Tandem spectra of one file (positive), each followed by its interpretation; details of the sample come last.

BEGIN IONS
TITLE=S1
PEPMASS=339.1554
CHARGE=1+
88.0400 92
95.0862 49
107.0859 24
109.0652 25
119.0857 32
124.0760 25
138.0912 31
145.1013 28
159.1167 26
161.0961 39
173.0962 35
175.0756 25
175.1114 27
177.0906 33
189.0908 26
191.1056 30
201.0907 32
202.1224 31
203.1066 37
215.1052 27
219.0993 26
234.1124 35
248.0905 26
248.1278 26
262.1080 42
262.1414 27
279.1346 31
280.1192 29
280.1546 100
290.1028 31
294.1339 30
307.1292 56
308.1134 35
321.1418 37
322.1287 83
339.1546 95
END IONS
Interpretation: Best ion formula, uncertain: C16H23N2O6+. Eluted at 287 s.
Fragment ions: 88.0400 = C3H6NO2+ | 95.0862 = C7H11+ | 107.0859 = C8H11+ | 109.0652 = C7H9O+ | 119.0857 = C9H11+ | 124.0760 = C7H10NO+ | 138.0912 = C8H12NO+ | 145.1013 = C11H13+ | 159.1167 = C12H15+ | 161.0961 = C11H13O+ | 173.0962 = C12H13O+ | 175.0756 = C11H11O2+ | 175.1114 = C12H15O+ | 177.0906 = C11H13O2+ | 189.0908 = C12H13O2+ | 201.0907 = C13H13O2+ | 202.1224 = C13H16NO+ | 203.1066 = C13H15O2+ | 234.1124 = C13H16NO3+ | 262.1080 = C14H16NO4+ (C2H7NO2 lost) | 279.1346 = C14H19N2O4+ (C2H4O2 lost) | 280.1192 = C14H18NO5+ (C2H5NO lost) | 280.1546 = C15H22NO4+ (CHNO2 lost) | 290.1028 = C15H16NO5+ (CH7NO lost) | 294.1339 = C15H20NO5+ (CH3NO lost) | 307.1292 = C15H19N2O5+ (CH4O lost) | 308.1134 = C15H18NO6+ (CH5N lost) | 322.1287 = C16H20NO6+ (NH3 lost) | 339.1546 = C16H23N2O6+ (precursor)

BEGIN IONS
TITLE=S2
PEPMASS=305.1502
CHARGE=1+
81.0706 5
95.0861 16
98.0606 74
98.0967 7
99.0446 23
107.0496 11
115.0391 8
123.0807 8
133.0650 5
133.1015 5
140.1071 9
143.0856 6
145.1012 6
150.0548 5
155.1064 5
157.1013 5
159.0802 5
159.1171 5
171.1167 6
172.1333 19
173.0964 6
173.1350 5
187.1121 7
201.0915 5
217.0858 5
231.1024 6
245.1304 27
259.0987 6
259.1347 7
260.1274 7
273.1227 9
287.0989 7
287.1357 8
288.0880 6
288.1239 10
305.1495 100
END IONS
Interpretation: The ion is C16H21N2O4+. Eluted at 286 s.
Fragment ions: 81.0706 = C6H9+ | 95.0861 = C7H11+ | 98.0606 = C5H8NO+ | 98.0967 = C6H12N+ | 99.0446 = C5H7O2+ | 107.0496 = C7H7O+ | 115.0391 = C5H7O3+ | 133.0650 = C9H9O+ | 140.1071 = C8H14NO+ | 143.0856 = C11H11+ | 145.1012 = C11H13+ | 150.0548 = C8H8NO2+ | 155.1064 = C9H15O2+ | 157.1013 = C12H13+ | 159.0802 = C11H11O+ | 159.1171 = C12H15+ | 171.1167 = C13H15+ | 173.0964 = C12H13O+ | 187.1121 = C13H15O+ | 201.0915 = C13H13O2+ | 217.0858 = C13H13O3+ (C3H8N2O lost) | 231.1024 = C14H15O3+ (C2H6N2O lost) | 288.1239 = C16H18NO4+ (NH3 lost) | 305.1495 = C16H21N2O4+ (precursor)

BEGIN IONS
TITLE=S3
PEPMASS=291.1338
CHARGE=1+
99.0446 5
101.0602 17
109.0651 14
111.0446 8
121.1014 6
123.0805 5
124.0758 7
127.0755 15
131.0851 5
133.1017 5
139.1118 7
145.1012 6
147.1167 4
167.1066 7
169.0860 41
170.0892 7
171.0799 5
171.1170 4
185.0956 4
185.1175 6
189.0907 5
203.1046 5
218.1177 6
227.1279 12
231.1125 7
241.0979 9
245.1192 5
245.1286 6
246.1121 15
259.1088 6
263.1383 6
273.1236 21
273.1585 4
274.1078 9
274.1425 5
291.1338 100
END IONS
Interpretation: The ion is C15H19N2O4+. Eluted at 273 s.
Fragment ions: 99.0446 = C5H7O2+ | 101.0602 = C5H9O2+ | 109.0651 = C7H9O+ | 111.0446 = C6H7O2+ | 124.0758 = C7H10NO+ | 127.0755 = C7H11O2+ | 131.0851 = C10H11+ | 139.1118 = C9H15O+ | 145.1012 = C11H13+ | 147.1167 = C11H15+ | 167.1066 = C10H15O2+ | 169.0860 = C9H13O3+ | 171.1170 = C13H15+ | 189.0907 = C12H13O2+ | 218.1177 = C13H16NO2+ (C2H3NO2 lost) | 241.0979 = C14H13N2O2+ (CH6O2 lost) | 245.1286 = C14H17N2O2+ (CH2O2 lost) | 259.1088 = C14H15N2O3+ (CH4O lost) | 273.1236 = C15H17N2O3+ (H2O lost) | 274.1078 = C15H16NO4+ (NH3 lost) | 291.1338 = C15H19N2O4+ (precursor)

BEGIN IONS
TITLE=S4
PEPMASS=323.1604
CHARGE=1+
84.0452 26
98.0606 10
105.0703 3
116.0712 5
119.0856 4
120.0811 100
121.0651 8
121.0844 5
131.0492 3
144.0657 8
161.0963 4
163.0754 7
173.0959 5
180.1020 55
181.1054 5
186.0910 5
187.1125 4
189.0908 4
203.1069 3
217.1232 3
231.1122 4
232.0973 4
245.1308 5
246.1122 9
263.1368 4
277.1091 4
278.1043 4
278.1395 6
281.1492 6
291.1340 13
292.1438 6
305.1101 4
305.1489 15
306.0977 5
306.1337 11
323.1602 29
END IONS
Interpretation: C16H23N2O5+; most likely C16H22N2O5 as [M+H]+. No structure assigned. Class: Carboxylic acids and derivatives. Eluted at 282 s.
Possible structures for C16H22N2O5 [M+H]+ (probability): COC(=O)C(N)CCC(=O)NC(Cc1ccccc1)C(=O)OC (in silico), p=0.19 | something else, p=0.81
Fragment ions: 84.0452 = C4H6NO+ | 98.0606 = C5H8NO+ | 116.0712 = C5H10NO2+ | 120.0811 = C8H10N+ | 121.0651 = C8H9O+ | 144.0657 = C6H10NO3+ | 163.0754 = C10H11O2+ | 173.0959 = C12H13O+ | 180.1020 = C10H14NO2+ | 186.0910 = C12H12NO+ | 232.0973 = C13H14NO3+ (C3H9NO2 lost) | 278.1395 = C15H20NO4+ (CH3NO lost) | 291.1340 = C15H19N2O4+ (CH4O lost) | 306.1337 = C16H20NO5+ (NH3 lost) | 323.1602 = C16H23N2O5+ (precursor)

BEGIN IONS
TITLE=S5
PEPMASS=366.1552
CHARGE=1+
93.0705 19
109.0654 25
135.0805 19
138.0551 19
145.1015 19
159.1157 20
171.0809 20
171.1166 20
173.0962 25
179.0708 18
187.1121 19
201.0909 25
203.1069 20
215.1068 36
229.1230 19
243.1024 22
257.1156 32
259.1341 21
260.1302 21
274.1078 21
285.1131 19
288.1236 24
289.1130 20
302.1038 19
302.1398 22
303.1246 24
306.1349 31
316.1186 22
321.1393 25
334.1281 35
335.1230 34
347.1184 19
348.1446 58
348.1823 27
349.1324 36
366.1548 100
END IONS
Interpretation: The ion is C18H24NO7+. Eluted at 289 s.
Fragment ions: 93.0705 = C7H9+ | 109.0654 = C7H9O+ | 135.0805 = C9H11O+ | 138.0551 = C7H8NO2+ | 145.1015 = C11H13+ | 171.0809 = C12H11O+ | 171.1166 = C13H15+ | 173.0962 = C12H13O+ | 179.0708 = C10H11O3+ | 187.1121 = C13H15O+ | 201.0909 = C13H13O2+ | 203.1069 = C13H15O2+ | 215.1068 = C14H15O2+ | 229.1230 = C15H17O2+ | 243.1024 = C15H15O3+ | 259.1341 = C16H19O3+ | 274.1078 = C15H16NO4+ (C3H8O3 lost) | 285.1131 = C17H17O4+ (CH7NO3 lost) | 288.1236 = C16H18NO4+ (C2H6O3 lost) | 302.1038 = C16H16NO5+ (C2H8O2 lost) | 302.1398 = C17H20NO4+ (CH2O2 + H2O lost) | 303.1246 = C17H19O5+ (CH5NO2 lost) | 306.1349 = C16H20NO5+ (C2H4O2 lost) | 316.1186 = C17H18NO5+ (CH6O2 lost) | 348.1446 = C18H22NO6+ (H2O lost) | 366.1548 = C18H24NO7+ (precursor)

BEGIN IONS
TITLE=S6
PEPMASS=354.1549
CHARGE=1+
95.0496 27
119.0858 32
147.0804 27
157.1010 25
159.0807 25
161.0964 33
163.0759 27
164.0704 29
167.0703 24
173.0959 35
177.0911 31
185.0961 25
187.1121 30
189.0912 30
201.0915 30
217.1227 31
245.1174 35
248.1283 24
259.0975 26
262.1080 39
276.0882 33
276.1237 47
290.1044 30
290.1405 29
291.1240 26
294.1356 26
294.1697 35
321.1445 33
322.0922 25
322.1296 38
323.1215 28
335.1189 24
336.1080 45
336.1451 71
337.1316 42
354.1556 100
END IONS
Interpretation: The ion is C17H24NO7+. Eluted at 274 s.
Fragment ions: 95.0496 = C6H7O+ | 119.0858 = C9H11+ | 147.0804 = C10H11O+ | 157.1010 = C12H13+ | 159.0807 = C11H11O+ | 161.0964 = C11H13O+ | 163.0759 = C10H11O2+ | 164.0704 = C9H10NO2+ | 167.0703 = C9H11O3+ | 173.0959 = C12H13O+ | 177.0911 = C11H13O2+ | 185.0961 = C13H13O+ | 187.1121 = C13H15O+ | 189.0912 = C12H13O2+ | 201.0915 = C13H13O2+ | 217.1227 = C14H17O2+ | 245.1174 = C15H17O3+ | 248.1283 = C14H18NO3+ | 259.0975 = C15H15O4+ (C2H9NO3 lost) | 262.1080 = C14H16NO4+ (C3H8O3 lost) | 276.0882 = C14H14NO5+ (C3H10O2 lost) | 276.1237 = C15H18NO4+ (C2H6O3 lost) | 290.1405 = C16H20NO4+ (CH2O2 + H2O lost) | 291.1240 = C16H19O5+ (CH5NO2 lost) | 294.1356 = C15H20NO5+ (C2H4O2 lost) | 322.1296 = C16H20NO6+ (CH4O lost) | 336.1451 = C17H22NO6+ (H2O lost) | 354.1556 = C17H24NO7+ (precursor)

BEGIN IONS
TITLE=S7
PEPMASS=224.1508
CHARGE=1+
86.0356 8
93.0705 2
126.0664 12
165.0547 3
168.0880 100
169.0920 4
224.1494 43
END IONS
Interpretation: C10H18N5O+; most likely C10H17N5O as [M+H]+. No structure assigned. Eluted at 284 s.
Possible structures for C10H17N5O [M+H]+ (probability): CC(C)(C)Nc1nc(NC2CC2)nc(=O)[nH]1, p=0.49 | C=CCOc1nc(N)nc(NC(C)(C)C)n1 (in silico), p=0.04 | something else, p=0.47
Fragment ions: 126.0664 = C5H8N3O+ (C5H10N2 lost) | 168.0880 = C6H10N5O+ (C4H8 lost) | 224.1494 = C10H18N5O+ (precursor)

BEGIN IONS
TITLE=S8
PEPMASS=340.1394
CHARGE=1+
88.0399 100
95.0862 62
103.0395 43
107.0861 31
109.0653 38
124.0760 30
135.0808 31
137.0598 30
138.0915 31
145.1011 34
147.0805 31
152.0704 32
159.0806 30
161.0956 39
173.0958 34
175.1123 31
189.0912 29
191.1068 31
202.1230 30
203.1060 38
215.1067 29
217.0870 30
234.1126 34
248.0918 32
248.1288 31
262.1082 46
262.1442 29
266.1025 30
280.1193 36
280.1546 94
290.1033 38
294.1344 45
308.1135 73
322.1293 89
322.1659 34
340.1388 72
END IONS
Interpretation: C16H22NO7+; most likely C16H21NO7 as [M+H]+. No structure assigned. Eluted at 289 s.
Fragment ions: 88.0399 = C3H6NO2+ | 95.0862 = C7H11+ | 103.0395 = C4H7O3+ | 107.0861 = C8H11+ | 109.0653 = C7H9O+ | 124.0760 = C7H10NO+ | 135.0808 = C9H11O+ | 137.0598 = C8H9O2+ | 138.0915 = C8H12NO+ | 145.1011 = C11H13+ | 147.0805 = C10H11O+ | 152.0704 = C8H10NO2+ | 159.0806 = C11H11O+ | 161.0956 = C11H13O+ | 173.0958 = C12H13O+ | 175.1123 = C12H15O+ | 189.0912 = C12H13O2+ | 191.1068 = C12H15O2+ | 202.1230 = C13H16NO+ | 215.1067 = C14H15O2+ | 217.0870 = C13H13O3+ | 234.1126 = C13H16NO3+ | 248.0918 = C13H14NO4+ (C3H8O3 lost) | 248.1288 = C14H18NO3+ (C2H4O4 lost) | 262.1082 = C14H16NO4+ (C2H6O3 lost) | 262.1442 = C15H20NO3+ (CH2O4 lost) | 266.1025 = C13H16NO5+ (C3H6O2 lost) | 280.1193 = C14H18NO5+ (C2H4O2 lost) | 290.1033 = C15H16NO5+ (CH6O2 lost) | 294.1344 = C15H20NO5+ (CH2O2 lost) | 308.1135 = C15H18NO6+ (CH4O lost) | 322.1293 = C16H20NO6+ (H2O lost) | 340.1388 = C16H22NO7+ (precursor)

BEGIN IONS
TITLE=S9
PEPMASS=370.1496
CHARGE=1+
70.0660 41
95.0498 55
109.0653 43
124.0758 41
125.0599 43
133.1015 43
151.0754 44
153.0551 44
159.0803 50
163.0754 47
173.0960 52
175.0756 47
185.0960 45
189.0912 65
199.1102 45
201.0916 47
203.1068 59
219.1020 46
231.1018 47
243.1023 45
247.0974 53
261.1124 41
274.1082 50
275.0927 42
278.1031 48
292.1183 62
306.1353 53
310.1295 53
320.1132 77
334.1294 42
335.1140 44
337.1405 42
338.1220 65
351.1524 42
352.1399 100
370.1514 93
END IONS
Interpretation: The ion is C17H24NO8+. Eluted at 276 s.
Fragment ions: 70.0660 = C4H8N+ | 95.0498 = C6H7O+ | 109.0653 = C7H9O+ | 124.0758 = C7H10NO+ | 125.0599 = C7H9O2+ | 151.0754 = C9H11O2+ | 153.0551 = C8H9O3+ | 159.0803 = C11H11O+ | 163.0754 = C10H11O2+ | 173.0960 = C12H13O+ | 175.0756 = C11H11O2+ | 185.0960 = C13H13O+ | 189.0912 = C12H13O2+ | 201.0916 = C13H13O2+ | 203.1068 = C13H15O2+ | 219.1020 = C13H15O3+ | 231.1018 = C14H15O3+ | 243.1023 = C15H15O3+ | 247.0974 = C14H15O4+ | 261.1124 = C15H17O4+ | 274.1082 = C15H16NO4+ (C2H8O4 lost) | 275.0927 = C15H15O5+ (C2H9NO3 lost) | 278.1031 = C14H16NO5+ (C3H8O3 lost) | 292.1183 = C15H18NO5+ (C2H6O3 lost) | 306.1353 = C16H20NO5+ (CH2O2 + H2O lost) | 310.1295 = C15H20NO6+ (C2H4O2 lost) | 320.1132 = C16H18NO6+ (CH6O2 lost) | 334.1294 = C17H20NO6+ (2 H2O lost) | 335.1140 = C17H19O7+ (H2O + NH3 lost) | 352.1399 = C17H22NO7+ (H2O lost) | 370.1514 = C17H24NO8+ (precursor)

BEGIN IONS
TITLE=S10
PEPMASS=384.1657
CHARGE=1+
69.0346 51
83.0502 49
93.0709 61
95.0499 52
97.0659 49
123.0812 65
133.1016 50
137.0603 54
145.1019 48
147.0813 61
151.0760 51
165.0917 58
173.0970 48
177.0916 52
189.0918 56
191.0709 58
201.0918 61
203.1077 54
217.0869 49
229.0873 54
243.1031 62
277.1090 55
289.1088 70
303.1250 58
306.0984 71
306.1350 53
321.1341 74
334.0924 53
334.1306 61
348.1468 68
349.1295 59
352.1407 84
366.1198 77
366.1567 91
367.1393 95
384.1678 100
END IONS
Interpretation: The ion is C18H26NO8+. Eluted at 289 s.
Fragment ions: 69.0346 = C4H5O+ | 83.0502 = C5H7O+ | 93.0709 = C7H9+ | 95.0499 = C6H7O+ | 97.0659 = C6H9O+ | 137.0603 = C8H9O2+ | 145.1019 = C11H13+ | 147.0813 = C10H11O+ | 151.0760 = C9H11O2+ | 165.0917 = C10H13O2+ | 173.0970 = C12H13O+ | 177.0916 = C11H13O2+ | 189.0918 = C12H13O2+ | 191.0709 = C11H11O3+ | 201.0918 = C13H13O2+ | 203.1077 = C13H15O2+ | 217.0869 = C13H13O3+ | 243.1031 = C15H15O3+ | 277.1090 = C15H17O5+ | 289.1088 = C16H17O5+ (C2H9NO3 lost) | 306.0984 = C15H16NO6+ (C3H10O2 lost) | 306.1350 = C16H20NO5+ (C2H6O3 lost) | 321.1341 = C17H21O6+ (CH5NO2 lost) | 334.1306 = C17H20NO6+ (CH6O2 lost) | 349.1295 = C18H21O7+ (H2O + NH3 lost) | 352.1407 = C17H22NO7+ (CH4O lost) | 366.1567 = C18H24NO7+ (H2O lost) | 367.1393 = C18H23O8+ (NH3 lost) | 384.1678 = C18H26NO8+ (precursor)

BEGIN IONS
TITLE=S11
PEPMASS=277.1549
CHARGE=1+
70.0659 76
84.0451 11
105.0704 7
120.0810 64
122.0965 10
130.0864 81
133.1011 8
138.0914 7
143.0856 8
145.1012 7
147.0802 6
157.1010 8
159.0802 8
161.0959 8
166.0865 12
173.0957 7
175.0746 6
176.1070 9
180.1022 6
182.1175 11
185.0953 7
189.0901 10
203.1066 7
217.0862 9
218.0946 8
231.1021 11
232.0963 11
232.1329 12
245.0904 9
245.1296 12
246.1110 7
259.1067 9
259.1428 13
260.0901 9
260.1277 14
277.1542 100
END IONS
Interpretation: C15H21N2O3+; most likely C15H20N2O3 as [M+H]+. No structure assigned. Eluted at 272 s.
Fragment ions: 70.0659 = C4H8N+ | 84.0451 = C4H6NO+ | 105.0704 = C8H9+ | 120.0810 = C8H10N+ | 122.0965 = C8H12N+ | 130.0864 = C6H12NO2+ | 138.0914 = C8H12NO+ | 143.0856 = C11H11+ | 145.1012 = C11H13+ | 147.0802 = C10H11O+ | 157.1010 = C12H13+ | 159.0802 = C11H11O+ | 161.0959 = C11H13O+ | 166.0865 = C9H12NO2+ | 173.0957 = C12H13O+ | 176.1070 = C11H14NO+ | 180.1022 = C10H14NO2+ (C5H7NO lost) | 182.1175 = C10H16NO2+ (C5H5NO lost) | 203.1066 = C13H15O2+ (C2H6N2O lost) | 217.0862 = C13H13O3+ (C2H8N2 lost) | 231.1021 = C14H15O3+ (CH6N2 lost) | 245.1296 = C14H17N2O2+ (CH4O lost) | 277.1542 = C15H21N2O3+ (precursor)

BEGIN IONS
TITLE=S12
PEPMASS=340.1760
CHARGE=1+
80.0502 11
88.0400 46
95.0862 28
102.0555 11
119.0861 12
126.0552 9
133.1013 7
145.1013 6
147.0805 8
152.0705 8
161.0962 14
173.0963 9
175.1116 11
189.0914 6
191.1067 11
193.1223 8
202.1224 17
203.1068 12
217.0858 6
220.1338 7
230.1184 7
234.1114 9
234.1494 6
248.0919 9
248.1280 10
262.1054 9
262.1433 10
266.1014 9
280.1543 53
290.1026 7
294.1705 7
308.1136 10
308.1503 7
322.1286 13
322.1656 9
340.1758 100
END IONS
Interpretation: C17H26NO6+; most likely C17H25NO6 as [M+H]+. No structure assigned. Class: Carboxylic acids and derivatives. Eluted at 283 s.
Fragment ions: 80.0502 = C5H6N+ | 88.0400 = C3H6NO2+ | 95.0862 = C7H11+ | 102.0555 = C4H8NO2+ | 119.0861 = C9H11+ | 126.0552 = C6H8NO2+ | 145.1013 = C11H13+ | 147.0805 = C10H11O+ | 152.0705 = C8H10NO2+ | 161.0962 = C11H13O+ | 173.0963 = C12H13O+ | 175.1116 = C12H15O+ | 189.0914 = C12H13O2+ | 191.1067 = C12H15O2+ | 193.1223 = C12H17O2+ | 202.1224 = C13H16NO+ | 203.1068 = C13H15O2+ | 220.1338 = C13H18NO2+ | 230.1184 = C14H16NO2+ | 234.1494 = C14H20NO2+ | 248.1280 = C14H18NO3+ (C3H8O3 lost) | 280.1543 = C15H22NO4+ (C2H4O2 lost) | 294.1705 = C16H24NO4+ (CH2O2 lost) | 308.1503 = C16H22NO5+ (CH4O lost) | 322.1656 = C17H24NO5+ (H2O lost) | 340.1758 = C17H26NO6+ (precursor)

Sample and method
Source given for the study: environmental samples
Preparation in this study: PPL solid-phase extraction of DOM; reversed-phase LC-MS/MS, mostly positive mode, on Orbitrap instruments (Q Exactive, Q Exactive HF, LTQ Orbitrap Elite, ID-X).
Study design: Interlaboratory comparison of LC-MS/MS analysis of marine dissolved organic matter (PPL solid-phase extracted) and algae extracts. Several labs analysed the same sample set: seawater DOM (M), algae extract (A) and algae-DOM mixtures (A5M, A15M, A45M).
Sample metadata: method: laboratory 12; extract: PPL solid-phase extraction; material: marine dissolved organic matter, PPL extract
Dataset: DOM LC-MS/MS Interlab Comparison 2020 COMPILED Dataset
